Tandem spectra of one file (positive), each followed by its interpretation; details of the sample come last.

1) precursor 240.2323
75.9788 (34); 79.0551 (49) C6H7+; 81.0703 (52) C6H9+; 83.0864 (84) C6H11+; 95.0860 (53) C7H11+
97.1015 (49) C7H13+; 109.1020 (45) C8H13+; 210.2231 (137) C14H28N+ (loss of CH2O); 222.2229 (133) C15H28N+ (loss of H2O); 240.2324 (999) precursor
-> Ion formula C15H30NO+; adduct and structure open. It comes off at 251 s.

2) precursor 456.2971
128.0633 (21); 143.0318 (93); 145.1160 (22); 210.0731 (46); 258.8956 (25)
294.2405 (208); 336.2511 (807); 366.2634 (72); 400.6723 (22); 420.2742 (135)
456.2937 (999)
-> Not annotated. It comes off at 257 s.

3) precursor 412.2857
123.1173 (21); 164.0708 (113) C9H10NO2+; 178.0867 (20); 184.0740 (19); 286.1805 (942) C18H24NO2+
412.2853 (999) precursor
-> Ion formula C26H38NO3+; adduct and structure open. It comes off at 251 s.
Possible structures for C26H37NO3 [M+H]+ (probability): O=C(C=CN(CCC(=O)C1CCCCC1)CCc1ccc(O)cc1)C1CCCCC1 (15%); other (85%)

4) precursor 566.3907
85.0291 (59) C4H5O2+; 97.0291 (32); 142.1593 (38); 170.1908 (39); 190.1078 (20)
240.2688 (33); 242.1749 (21); 242.2844 (140) C16H36N+; 254.2844 (62) C17H36N+; 274.2024 (25)
284.2950 (24); 302.2329 (27); 314.3058 (62) C19H40NO2+; 368.3165 (199) C22H42NO3+; 386.3270 (283) C22H44NO4+
404.3376 (171) C22H46NO5+; 530.3696 (317) C28H52NO8+ (loss of 2 H2O); 548.3801 (999) C28H54NO9+ (loss of H2O); 566.3906 (637) precursor
-> C28H56NO10+; most likely C28H55NO10 as [M+H]+. No structure assigned. Class: Organooxygen compounds. It comes off at 251 s.

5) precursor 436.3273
81.0707 (67) C6H9+; 83.0862 (42) C6H11+; 84.0452 (121) C4H6NO+; 86.0607 (45) C4H8NO+; 95.0862 (87) C7H11+
97.0291 (177) C5H5O2+; 97.1019 (41) C7H13+; 98.0608 (26); 102.0555 (64) C4H8NO2+; 109.1016 (44) C8H13+
126.0555 (51) C6H8NO2+; 144.0658 (78) C6H10NO3+; 156.0654 (40) C7H10NO3+; 168.0663 (28); 186.0762 (57) C8H12NO4+
204.0872 (46) C8H14NO5+; 226.2533 (30); 238.2536 (55) C16H32N+; 250.2533 (107); 256.2640 (248) C16H34NO+
268.2665 (30); 274.2746 (52) C16H36NO2+; 280.2639 (283); 292.2635 (31); 298.2744 (416) C18H36NO2+
310.2752 (34); 322.2750 (69) C20H36NO2+; 334.2759 (33); 340.2846 (119); 352.2859 (113) C21H38NO3+ (loss of CH8O4)
364.2854 (60) C22H38NO3+ (loss of H8O4); 370.2951 (58); 382.2957 (225) C22H40NO4+ (loss of 3 H2O); 400.3064 (709) C22H42NO5+ (loss of 2 H2O); 418.3170 (999) C22H44NO6+ (loss of H2O)
436.3294 (206) precursor
-> C22H46NO7+; most likely C22H45NO7 as [M+H]+. No structure assigned. It comes off at 260 s.

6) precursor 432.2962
79.0551 (33); 80.0503 (36); 81.0706 (68) C6H9+; 85.0293 (22); 91.0548 (21)
93.0706 (29); 94.0659 (33); 95.0864 (39); 97.0291 (29); 105.0706 (24)
120.0814 (22); 144.0659 (26); 162.0770 (26); 232.2063 (25); 234.2219 (121) C16H28N+
236.2381 (24); 246.2221 (115); 252.2326 (87) C16H30NO+; 258.2222 (34); 264.2331 (33)
276.2327 (91); 288.2326 (32); 306.2432 (21); 330.2442 (24); 348.2554 (43) C21H34NO3+ (loss of CH8O4)
366.2638 (192); 368.2803 (36); 378.2644 (194) C22H36NO4+ (loss of 3 H2O); 384.2759 (26); 396.2751 (999) C22H38NO5+ (loss of 2 H2O)
414.2855 (287) C22H40NO6+ (loss of H2O); 432.2946 (38) precursor
-> C22H42NO7+; most likely C22H41NO7 as [M+H]+. No structure assigned. It comes off at 254 s.

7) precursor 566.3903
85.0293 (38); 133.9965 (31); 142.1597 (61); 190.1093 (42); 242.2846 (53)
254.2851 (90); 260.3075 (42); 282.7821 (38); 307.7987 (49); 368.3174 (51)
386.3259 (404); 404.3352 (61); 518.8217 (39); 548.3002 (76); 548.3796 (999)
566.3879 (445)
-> Not annotated. It comes off at 258 s.

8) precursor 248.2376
79.0551 (22); 103.0549 (20); 105.0705 (953) C8H9+; 124.0873 (112); 125.0911 (91)
156.1750 (24); 248.2377 (999) precursor
-> Ion formula C17H30N+; adduct and structure open. Class: Benzene and substituted derivatives. It comes off at 260 s.

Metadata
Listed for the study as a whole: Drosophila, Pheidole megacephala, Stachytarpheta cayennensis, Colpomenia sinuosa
MS platform: Q Exactive
Preparation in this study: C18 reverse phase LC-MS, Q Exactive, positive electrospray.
Sample metadata: material: insect; method: C18 reverse phase, positive mode, Q Exactive; extract: methanol-water (4:1); latitude and longitude as deposited: 21.63 N, 158.04 W
Dataset: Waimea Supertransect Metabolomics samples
